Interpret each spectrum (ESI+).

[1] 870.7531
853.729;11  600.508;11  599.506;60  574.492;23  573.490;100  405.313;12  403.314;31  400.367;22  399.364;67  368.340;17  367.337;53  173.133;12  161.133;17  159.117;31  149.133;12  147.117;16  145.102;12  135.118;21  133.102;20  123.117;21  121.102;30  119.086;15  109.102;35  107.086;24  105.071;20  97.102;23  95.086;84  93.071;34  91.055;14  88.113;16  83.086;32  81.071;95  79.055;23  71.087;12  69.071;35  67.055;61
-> Ion formula C55H100NO6+; adduct and structure open. Likely class: Glycerolipids. (p = 0.98). tR 952 s.
Peak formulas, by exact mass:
- 67.055 C5H7+
- 69.071 C5H9+
- 71.087 C5H11+
- 79.055 C6H7+
- 81.071 C6H9+
- 83.086 C6H11+
- 91.055 C7H7+
- 93.071 C7H9+
- 95.086 C7H11+
- 97.102 C7H13+
- 105.071 C8H9+
- 107.086 C8H11+
- 109.102 C8H13+
- 119.086 C9H11+
- 121.102 C9H13+
- 123.117 C9H15+
- 133.102 C10H13+
- 135.118 C10H15+
- 145.102 C11H13+
- 147.117 C11H15+
- 149.133 C11H17+
- 159.117 C12H15+
- 161.133 C12H17+
- 173.133 C13H17+
- 367.337 C27H43+
- 399.364 C28H47O+
- 573.490 C37H65O4+
- 599.506 C39H67O4+
- 853.729 C55H97O6+

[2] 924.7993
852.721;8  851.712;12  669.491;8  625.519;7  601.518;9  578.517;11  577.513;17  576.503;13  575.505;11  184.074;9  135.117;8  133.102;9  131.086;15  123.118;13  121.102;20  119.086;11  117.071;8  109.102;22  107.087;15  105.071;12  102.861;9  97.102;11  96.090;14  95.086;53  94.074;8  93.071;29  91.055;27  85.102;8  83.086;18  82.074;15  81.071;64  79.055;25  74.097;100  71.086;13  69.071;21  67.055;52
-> Ion formula C59H106NO6+; adduct and structure open. (p = 0.95). tR 954 s.
Peak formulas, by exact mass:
- 67.055 C5H7+
- 69.071 C5H9+
- 71.086 C5H11+
- 79.055 C6H7+
- 81.071 C6H9+
- 83.086 C6H11+
- 85.102 C6H13+
- 91.055 C7H7+
- 93.071 C7H9+
- 95.086 C7H11+
- 97.102 C7H13+
- 105.071 C8H9+
- 107.087 C8H11+
- 109.102 C8H13+
- 117.071 C9H9+
- 119.086 C9H11+
- 121.102 C9H13+
- 123.118 C9H15+
- 131.086 C10H11+
- 133.102 C10H13+
- 135.117 C10H15+
- 575.505 C37H67O4+
- 576.503 C36H66NO4+
- 578.517 C36H68NO4+
- 625.519 C41H69O4+
- 851.712 C55H95O6+

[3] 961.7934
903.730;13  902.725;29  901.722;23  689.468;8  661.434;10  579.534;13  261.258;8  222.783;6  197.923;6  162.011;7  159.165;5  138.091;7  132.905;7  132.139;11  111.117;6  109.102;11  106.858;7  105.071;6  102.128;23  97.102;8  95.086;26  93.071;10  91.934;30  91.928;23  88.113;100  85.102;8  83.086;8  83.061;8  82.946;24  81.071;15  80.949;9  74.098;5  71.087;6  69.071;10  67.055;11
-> Ion formula C61H105N2O6+; adduct and structure open. This ion alone may not settle the call. (p = 0.92). tR 955 s.
Peak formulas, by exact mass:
- 67.055 C5H7+
- 69.071 C5H9+
- 71.087 C5H11+
- 74.098 C4H12N+
- 81.071 C6H9+
- 83.061 C4H7N2+
- 83.086 C6H11+
- 85.102 C6H13+
- 88.113 C5H14N+
- 93.071 C7H9+
- 95.086 C7H11+
- 97.102 C7H13+
- 102.128 C6H16N+
- 105.071 C8H9+
- 109.102 C8H13+
- 111.117 C8H15+
- 132.139 C7H18NO+
- 138.091 C8H12NO+
- 261.258 C19H33+
- 902.725 C58H96NO6+

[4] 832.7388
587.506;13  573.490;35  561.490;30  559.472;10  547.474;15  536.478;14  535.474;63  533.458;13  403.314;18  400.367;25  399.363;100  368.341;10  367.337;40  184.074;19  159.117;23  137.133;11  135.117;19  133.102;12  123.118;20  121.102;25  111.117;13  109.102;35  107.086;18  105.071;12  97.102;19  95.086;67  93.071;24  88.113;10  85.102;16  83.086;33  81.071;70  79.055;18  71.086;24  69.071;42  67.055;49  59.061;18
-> Lipid: TG 49:3 (C52H94O6, [M+NH4]+). Sum composition; the individual chains are not resolved. tR 960 s.
Peak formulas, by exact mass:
- 67.055 C5H7+
- 69.071 C5H9+
- 71.086 C5H11+
- 79.055 C6H7+
- 81.071 C6H9+
- 83.086 C6H11+
- 85.102 C6H13+
- 88.113 C5H14N+
- 93.071 C7H9+
- 95.086 C7H11+
- 97.102 C7H13+
- 105.071 C8H9+
- 107.086 C8H11+
- 109.102 C8H13+
- 111.117 C8H15+
- 121.102 C9H13+
- 123.118 C9H15+
- 133.102 C10H13+
- 135.117 C10H15+
- 137.133 C10H17+
- 159.117 C12H15+
- 367.337 C27H43+
- 399.363 C28H47O+
- 533.458 C34H61O4+
- 535.474 C34H63O4+
- 547.474 C35H63O4+
- 559.472 C36H63O4+
- 561.490 C36H65O4+
- 573.490 C37H65O4+
- 587.506 C38H67O4+

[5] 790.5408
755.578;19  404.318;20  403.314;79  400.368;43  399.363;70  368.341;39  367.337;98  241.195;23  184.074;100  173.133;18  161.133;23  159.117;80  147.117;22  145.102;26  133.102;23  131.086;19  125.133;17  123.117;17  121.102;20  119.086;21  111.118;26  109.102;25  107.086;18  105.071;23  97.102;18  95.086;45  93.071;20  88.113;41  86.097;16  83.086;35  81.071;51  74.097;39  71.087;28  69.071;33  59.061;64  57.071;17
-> Formula only (level 4): ion C45H77NO8P+; adduct uncertain. tR 960 s.
Peak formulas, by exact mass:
- 57.071 C4H9+
- 69.071 C5H9+
- 71.087 C5H11+
- 74.097 C4H12N+
- 81.071 C6H9+
- 83.086 C6H11+
- 86.097 C5H12N+
- 88.113 C5H14N+
- 93.071 C7H9+
- 95.086 C7H11+
- 97.102 C7H13+
- 105.071 C8H9+
- 107.086 C8H11+
- 109.102 C8H13+
- 111.118 C8H15+
- 119.086 C9H11+
- 121.102 C9H13+
- 123.117 C9H15+
- 125.133 C9H17+
- 131.086 C10H11+
- 133.102 C10H13+
- 145.102 C11H13+
- 147.117 C11H15+
- 159.117 C12H15+
- 161.133 C12H17+
- 173.133 C13H17+
- 367.337 C27H43+
- 399.363 C28H47O+

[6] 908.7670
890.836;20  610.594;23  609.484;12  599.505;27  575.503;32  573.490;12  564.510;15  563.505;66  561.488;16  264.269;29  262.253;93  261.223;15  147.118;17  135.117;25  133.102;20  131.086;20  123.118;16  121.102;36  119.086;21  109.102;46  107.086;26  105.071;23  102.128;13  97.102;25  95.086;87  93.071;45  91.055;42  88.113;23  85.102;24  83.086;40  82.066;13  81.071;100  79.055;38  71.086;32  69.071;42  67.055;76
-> Ion formula C58H102NO6+; adduct and structure open. Likely class: Glycerolipids. (p = 1.00). tR 963 s.
Peak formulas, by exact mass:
- 67.055 C5H7+
- 69.071 C5H9+
- 71.086 C5H11+
- 79.055 C6H7+
- 81.071 C6H9+
- 83.086 C6H11+
- 85.102 C6H13+
- 91.055 C7H7+
- 93.071 C7H9+
- 95.086 C7H11+
- 97.102 C7H13+
- 105.071 C8H9+
- 107.086 C8H11+
- 109.102 C8H13+
- 119.086 C9H11+
- 121.102 C9H13+
- 123.118 C9H15+
- 131.086 C10H11+
- 133.102 C10H13+
- 135.117 C10H15+
- 147.118 C11H15+
- 261.223 C18H29O+
- 262.253 C18H32N+
- 264.269 C18H34N+
- 561.488 C36H65O4+
- 563.505 C36H67O4+
- 573.490 C37H65O4+
- 575.503 C37H67O4+
- 599.505 C39H67O4+
- 610.594 C42H76NO+

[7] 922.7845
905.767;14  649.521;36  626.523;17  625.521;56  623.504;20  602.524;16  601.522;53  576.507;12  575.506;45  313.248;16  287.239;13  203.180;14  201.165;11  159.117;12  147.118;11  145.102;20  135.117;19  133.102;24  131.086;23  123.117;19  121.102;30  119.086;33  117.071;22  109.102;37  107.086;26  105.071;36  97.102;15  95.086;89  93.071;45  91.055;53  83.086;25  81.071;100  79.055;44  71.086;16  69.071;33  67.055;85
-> triacylglycerol; TG 56:7; C59H100O6; [M+NH4]+. tR 963 s.
Peak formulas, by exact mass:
- 67.055 C5H7+
- 69.071 C5H9+
- 71.086 C5H11+
- 79.055 C6H7+
- 81.071 C6H9+
- 83.086 C6H11+
- 91.055 C7H7+
- 93.071 C7H9+
- 95.086 C7H11+
- 97.102 C7H13+
- 105.071 C8H9+
- 107.086 C8H11+
- 109.102 C8H13+
- 117.071 C9H9+
- 119.086 C9H11+
- 121.102 C9H13+
- 123.117 C9H15+
- 131.086 C10H11+
- 133.102 C10H13+
- 135.117 C10H15+
- 145.102 C11H13+
- 147.118 C11H15+
- 159.117 C12H15+
- 201.165 C15H21+
- 203.180 C15H23+
- 287.239 C20H31O+
- 575.506 C37H67O4+
- 601.522 C39H69O4+
- 623.504 C41H67O4+
- 625.521 C41H69O4+
- 649.521 C43H69O4+
- 905.767 C59H101O6+

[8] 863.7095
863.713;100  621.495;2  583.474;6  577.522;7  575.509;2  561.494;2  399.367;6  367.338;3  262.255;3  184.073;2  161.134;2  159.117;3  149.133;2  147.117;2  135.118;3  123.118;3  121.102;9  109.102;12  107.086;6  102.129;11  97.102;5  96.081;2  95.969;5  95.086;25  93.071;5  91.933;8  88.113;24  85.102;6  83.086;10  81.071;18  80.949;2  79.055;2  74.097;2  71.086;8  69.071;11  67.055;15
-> Tentative composition C54H96NaO6+. tR 965 s.
Peak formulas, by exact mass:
- 67.055 C5H7+
- 69.071 C5H9+
- 71.086 C5H11+
- 79.055 C6H7+
- 81.071 C6H9+
- 83.086 C6H11+
- 85.102 C6H13+
- 93.071 C7H9+
- 95.086 C7H11+
- 97.102 C7H13+
- 107.086 C8H11+
- 109.102 C8H13+
- 121.102 C9H13+
- 123.118 C9H15+
- 135.118 C10H15+
- 147.117 C11H15+
- 149.133 C11H17+
- 159.117 C12H15+
- 161.134 C12H17+
- 399.367 C28H47O+
- 561.494 C36H65O4+
- 863.713 precursor

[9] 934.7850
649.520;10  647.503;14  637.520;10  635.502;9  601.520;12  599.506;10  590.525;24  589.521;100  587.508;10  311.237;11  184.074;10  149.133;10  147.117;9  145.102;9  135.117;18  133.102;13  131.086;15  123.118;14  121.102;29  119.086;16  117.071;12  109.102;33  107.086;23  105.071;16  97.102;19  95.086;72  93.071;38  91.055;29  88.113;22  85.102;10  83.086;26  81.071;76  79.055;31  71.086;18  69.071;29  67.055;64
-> Ion formula C60H104NO6+; adduct and structure open. Likely class: Glycerolipids. (p = 0.98). tR 965 s.
Peak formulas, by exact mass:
- 67.055 C5H7+
- 69.071 C5H9+
- 71.086 C5H11+
- 79.055 C6H7+
- 81.071 C6H9+
- 83.086 C6H11+
- 85.102 C6H13+
- 91.055 C7H7+
- 93.071 C7H9+
- 95.086 C7H11+
- 97.102 C7H13+
- 105.071 C8H9+
- 107.086 C8H11+
- 109.102 C8H13+
- 117.071 C9H9+
- 119.086 C9H11+
- 121.102 C9H13+
- 123.118 C9H15+
- 131.086 C10H11+
- 133.102 C10H13+
- 135.117 C10H15+
- 145.102 C11H13+
- 147.117 C11H15+
- 149.133 C11H17+
- 311.237 C22H31O+
- 587.508 C38H67O4+
- 589.521 C38H69O4+
- 599.506 C39H67O4+
- 601.520 C39H69O4+
- 637.520 C42H69O4+
- 647.503 C43H67O4+
- 649.520 C43H69O4+

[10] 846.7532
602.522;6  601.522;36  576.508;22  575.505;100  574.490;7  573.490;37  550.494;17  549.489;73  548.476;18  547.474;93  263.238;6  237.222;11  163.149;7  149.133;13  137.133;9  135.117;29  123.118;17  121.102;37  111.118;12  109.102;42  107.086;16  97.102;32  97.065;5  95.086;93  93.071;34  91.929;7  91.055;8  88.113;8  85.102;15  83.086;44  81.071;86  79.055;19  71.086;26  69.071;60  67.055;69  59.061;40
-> [M+NH4]+ of TG 50:3, C53H96O6 (rule-based lipid annotation). tR 966 s.
Peak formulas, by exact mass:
- 67.055 C5H7+
- 69.071 C5H9+
- 71.086 C5H11+
- 79.055 C6H7+
- 81.071 C6H9+
- 83.086 C6H11+
- 85.102 C6H13+
- 88.113 C5H14N+
- 91.055 C7H7+
- 93.071 C7H9+
- 95.086 C7H11+
- 97.065 C6H9O+
- 97.102 C7H13+
- 107.086 C8H11+
- 109.102 C8H13+
- 111.118 C8H15+
- 121.102 C9H13+
- 123.118 C9H15+
- 135.117 C10H15+
- 137.133 C10H17+
- 149.133 C11H17+
- 163.149 C12H19+
- 237.222 C16H29O+
- 263.238 C18H31O+
- 547.474 C35H63O4+
- 549.489 C35H65O4+
- 573.490 C37H65O4+
- 574.490 C36H64NO4+
- 575.505 C37H67O4+
- 601.522 C39H69O4+
- 602.522 C38H68NO4+

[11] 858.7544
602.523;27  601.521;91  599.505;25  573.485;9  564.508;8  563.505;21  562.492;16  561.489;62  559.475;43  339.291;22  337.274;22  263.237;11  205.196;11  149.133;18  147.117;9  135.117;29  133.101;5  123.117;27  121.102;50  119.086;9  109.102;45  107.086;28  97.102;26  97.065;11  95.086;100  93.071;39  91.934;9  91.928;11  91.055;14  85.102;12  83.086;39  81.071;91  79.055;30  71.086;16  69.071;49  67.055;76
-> Ion formula C54H100NO6+; adduct and structure open. (p = 1.00). tR 967 s.
Peak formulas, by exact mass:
- 67.055 C5H7+
- 69.071 C5H9+
- 71.086 C5H11+
- 79.055 C6H7+
- 81.071 C6H9+
- 83.086 C6H11+
- 85.102 C6H13+
- 91.055 C7H7+
- 93.071 C7H9+
- 95.086 C7H11+
- 97.065 C6H9O+
- 97.102 C7H13+
- 107.086 C8H11+
- 109.102 C8H13+
- 119.086 C9H11+
- 121.102 C9H13+
- 123.117 C9H15+
- 133.101 C10H13+
- 135.117 C10H15+
- 147.117 C11H15+
- 149.133 C11H17+
- 205.196 C15H25+
- 263.237 C18H31O+
- 337.274 C21H37O3+
- 339.291 C21H39O3+
- 559.475 C36H63O4+
- 561.489 C36H65O4+
- 563.505 C36H67O4+
- 599.505 C39H67O4+
- 601.521 C39H69O4+

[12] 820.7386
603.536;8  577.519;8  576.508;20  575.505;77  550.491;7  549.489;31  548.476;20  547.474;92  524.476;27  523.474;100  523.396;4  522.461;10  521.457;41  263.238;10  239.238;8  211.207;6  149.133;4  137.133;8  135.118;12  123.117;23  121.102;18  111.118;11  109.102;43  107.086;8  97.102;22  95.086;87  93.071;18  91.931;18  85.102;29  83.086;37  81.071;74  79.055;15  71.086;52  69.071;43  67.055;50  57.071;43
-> triacylglycerol; TG 48:2; C51H94O6; [M+NH4]+. tR 969 s.
Peak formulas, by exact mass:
- 57.071 C4H9+
- 67.055 C5H7+
- 69.071 C5H9+
- 71.086 C5H11+
- 79.055 C6H7+
- 81.071 C6H9+
- 83.086 C6H11+
- 85.102 C6H13+
- 93.071 C7H9+
- 95.086 C7H11+
- 97.102 C7H13+
- 107.086 C8H11+
- 109.102 C8H13+
- 111.118 C8H15+
- 121.102 C9H13+
- 123.117 C9H15+
- 135.118 C10H15+
- 137.133 C10H17+
- 149.133 C11H17+
- 211.207 C14H27O+
- 239.238 C16H31O+
- 263.238 C18H31O+
- 521.457 C33H61O4+
- 523.474 C33H63O4+
- 547.474 C35H63O4+
- 549.489 C35H65O4+
- 575.505 C37H67O4+
- 577.519 C37H69O4+
- 603.536 C39H71O4+

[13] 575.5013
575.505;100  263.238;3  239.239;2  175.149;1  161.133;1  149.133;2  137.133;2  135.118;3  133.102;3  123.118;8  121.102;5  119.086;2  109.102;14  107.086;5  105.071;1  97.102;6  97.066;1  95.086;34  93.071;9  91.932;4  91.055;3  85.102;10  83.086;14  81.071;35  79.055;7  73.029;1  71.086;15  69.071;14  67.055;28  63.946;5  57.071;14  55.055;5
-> Ion formula C37H67O4+; adduct and structure open. Likely class: Glycerolipids. (p = 1.00). tR 971 s.
Peak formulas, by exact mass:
- 55.055 C4H7+
- 57.071 C4H9+
- 67.055 C5H7+
- 69.071 C5H9+
- 71.086 C5H11+
- 79.055 C6H7+
- 81.071 C6H9+
- 83.086 C6H11+
- 85.102 C6H13+
- 91.055 C7H7+
- 93.071 C7H9+
- 95.086 C7H11+
- 97.102 C7H13+
- 107.086 C8H11+
- 109.102 C8H13+
- 119.086 C9H11+
- 121.102 C9H13+
- 123.118 C9H15+
- 133.102 C10H13+
- 135.118 C10H15+
- 137.133 C10H17+
- 149.133 C11H17+
- 239.239 C16H31O+
- 263.238 C18H31O+
- 575.505 precursor

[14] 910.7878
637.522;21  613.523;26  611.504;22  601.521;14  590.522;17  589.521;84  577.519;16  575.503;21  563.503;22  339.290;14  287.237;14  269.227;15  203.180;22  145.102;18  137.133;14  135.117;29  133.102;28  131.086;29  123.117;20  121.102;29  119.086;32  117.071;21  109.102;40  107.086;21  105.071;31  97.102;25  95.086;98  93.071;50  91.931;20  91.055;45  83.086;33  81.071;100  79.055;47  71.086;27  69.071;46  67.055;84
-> [M+NH4]+ of TG 55:6, C58H100O6 (rule-based lipid annotation). tR 972 s.
Peak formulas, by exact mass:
- 67.055 C5H7+
- 69.071 C5H9+
- 71.086 C5H11+
- 79.055 C6H7+
- 81.071 C6H9+
- 83.086 C6H11+
- 91.055 C7H7+
- 93.071 C7H9+
- 95.086 C7H11+
- 97.102 C7H13+
- 105.071 C8H9+
- 107.086 C8H11+
- 109.102 C8H13+
- 117.071 C9H9+
- 119.086 C9H11+
- 121.102 C9H13+
- 123.117 C9H15+
- 131.086 C10H11+
- 133.102 C10H13+
- 135.117 C10H15+
- 137.133 C10H17+
- 145.102 C11H13+
- 203.180 C15H23+
- 269.227 C20H29+
- 287.237 C20H31O+
- 339.290 C21H39O3+
- 563.503 C36H67O4+
- 575.503 C37H67O4+
- 577.519 C37H69O4+
- 589.521 C38H69O4+
- 601.521 C39H69O4+
- 611.504 C40H67O4+
- 613.523 C40H69O4+
- 637.522 C42H69O4+

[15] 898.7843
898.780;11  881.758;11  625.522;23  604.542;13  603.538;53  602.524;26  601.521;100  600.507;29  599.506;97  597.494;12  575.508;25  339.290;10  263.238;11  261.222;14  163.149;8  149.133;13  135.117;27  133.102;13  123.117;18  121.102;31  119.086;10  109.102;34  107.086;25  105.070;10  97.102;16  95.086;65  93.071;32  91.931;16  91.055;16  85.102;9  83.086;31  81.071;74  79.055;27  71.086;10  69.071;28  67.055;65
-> Ion formula C57H104NO6+; adduct and structure open. Likely class: Glycerolipids. (p = 1.00). tR 978 s.
Peak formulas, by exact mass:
- 67.055 C5H7+
- 69.071 C5H9+
- 71.086 C5H11+
- 79.055 C6H7+
- 81.071 C6H9+
- 83.086 C6H11+
- 85.102 C6H13+
- 91.055 C7H7+
- 93.071 C7H9+
- 95.086 C7H11+
- 97.102 C7H13+
- 105.070 C8H9+
- 107.086 C8H11+
- 109.102 C8H13+
- 119.086 C9H11+
- 121.102 C9H13+
- 123.117 C9H15+
- 133.102 C10H13+
- 135.117 C10H15+
- 149.133 C11H17+
- 163.149 C12H19+
- 261.222 C18H29O+
- 263.238 C18H31O+
- 339.290 C21H39O3+
- 575.508 C37H67O4+
- 597.494 C39H65O4+
- 599.506 C39H67O4+
- 601.521 C39H69O4+
- 603.538 C39H71O4+
- 625.522 C41H69O4+

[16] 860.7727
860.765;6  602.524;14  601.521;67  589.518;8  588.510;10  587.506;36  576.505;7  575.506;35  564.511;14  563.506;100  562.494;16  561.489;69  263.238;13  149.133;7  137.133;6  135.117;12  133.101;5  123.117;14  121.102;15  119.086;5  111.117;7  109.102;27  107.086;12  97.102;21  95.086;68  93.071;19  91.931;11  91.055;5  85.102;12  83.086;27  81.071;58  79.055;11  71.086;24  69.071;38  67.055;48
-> triacylglycerol; TG 51:3; C54H98O6; [M+NH4]+. tR 979 s.
Peak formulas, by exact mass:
- 67.055 C5H7+
- 69.071 C5H9+
- 71.086 C5H11+
- 79.055 C6H7+
- 81.071 C6H9+
- 83.086 C6H11+
- 85.102 C6H13+
- 91.055 C7H7+
- 93.071 C7H9+
- 95.086 C7H11+
- 97.102 C7H13+
- 107.086 C8H11+
- 109.102 C8H13+
- 111.117 C8H15+
- 119.086 C9H11+
- 121.102 C9H13+
- 123.117 C9H15+
- 133.101 C10H13+
- 135.117 C10H15+
- 137.133 C10H17+
- 149.133 C11H17+
- 263.238 C18H31O+
- 561.489 C36H65O4+
- 563.506 C36H67O4+
- 575.506 C37H67O4+
- 576.505 C36H66NO4+
- 587.506 C38H67O4+
- 601.521 C39H69O4+

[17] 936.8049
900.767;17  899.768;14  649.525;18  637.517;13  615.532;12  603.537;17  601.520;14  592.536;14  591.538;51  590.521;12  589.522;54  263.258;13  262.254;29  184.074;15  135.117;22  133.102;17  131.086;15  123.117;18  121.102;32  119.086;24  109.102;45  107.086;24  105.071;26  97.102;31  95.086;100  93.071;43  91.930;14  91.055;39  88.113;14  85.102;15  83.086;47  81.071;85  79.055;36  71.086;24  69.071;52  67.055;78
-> Ion formula C60H106NO6+; adduct and structure open. (p = 0.91). tR 980 s.
Peak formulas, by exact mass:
- 67.055 C5H7+
- 69.071 C5H9+
- 71.086 C5H11+
- 79.055 C6H7+
- 81.071 C6H9+
- 83.086 C6H11+
- 85.102 C6H13+
- 91.055 C7H7+
- 93.071 C7H9+
- 95.086 C7H11+
- 97.102 C7H13+
- 105.071 C8H9+
- 107.086 C8H11+
- 109.102 C8H13+
- 119.086 C9H11+
- 121.102 C9H13+
- 123.117 C9H15+
- 131.086 C10H11+
- 133.102 C10H13+
- 135.117 C10H15+
- 262.254 C18H32N+
- 589.522 C38H69O4+
- 590.521 C37H68NO4+
- 591.538 C38H71O4+
- 592.536 C37H70NO4+
- 601.520 C39H69O4+
- 603.537 C39H71O4+
- 649.525 C43H69O4+

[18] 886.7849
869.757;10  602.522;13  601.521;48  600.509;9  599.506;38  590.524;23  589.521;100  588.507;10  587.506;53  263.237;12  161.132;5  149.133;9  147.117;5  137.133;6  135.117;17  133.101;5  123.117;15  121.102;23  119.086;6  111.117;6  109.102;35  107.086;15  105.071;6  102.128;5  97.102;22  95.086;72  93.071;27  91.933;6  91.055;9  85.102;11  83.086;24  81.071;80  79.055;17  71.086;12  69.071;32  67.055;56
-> [M+NH4]+ of TG 53:4, C56H100O6 (rule-based lipid annotation). tR 981 s.
Peak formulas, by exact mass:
- 67.055 C5H7+
- 69.071 C5H9+
- 71.086 C5H11+
- 79.055 C6H7+
- 81.071 C6H9+
- 83.086 C6H11+
- 85.102 C6H13+
- 91.055 C7H7+
- 93.071 C7H9+
- 95.086 C7H11+
- 97.102 C7H13+
- 102.128 C6H16N+
- 105.071 C8H9+
- 107.086 C8H11+
- 109.102 C8H13+
- 111.117 C8H15+
- 119.086 C9H11+
- 121.102 C9H13+
- 123.117 C9H15+
- 133.101 C10H13+
- 135.117 C10H15+
- 137.133 C10H17+
- 147.117 C11H15+
- 149.133 C11H17+
- 161.132 C12H17+
- 263.237 C18H31O+
- 587.506 C38H67O4+
- 589.521 C38H69O4+
- 599.506 C39H67O4+
- 601.521 C39H69O4+

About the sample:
Organism: Homo sapiens
MS platform: Q-Exactive
Preparation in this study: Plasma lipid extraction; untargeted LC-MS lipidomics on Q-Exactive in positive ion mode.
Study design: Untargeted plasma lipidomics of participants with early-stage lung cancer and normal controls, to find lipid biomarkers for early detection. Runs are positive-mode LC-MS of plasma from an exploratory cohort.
Method: positive mode LC-MS, Q-Exactive
Material: plasma
Clinical group: normal control
Title: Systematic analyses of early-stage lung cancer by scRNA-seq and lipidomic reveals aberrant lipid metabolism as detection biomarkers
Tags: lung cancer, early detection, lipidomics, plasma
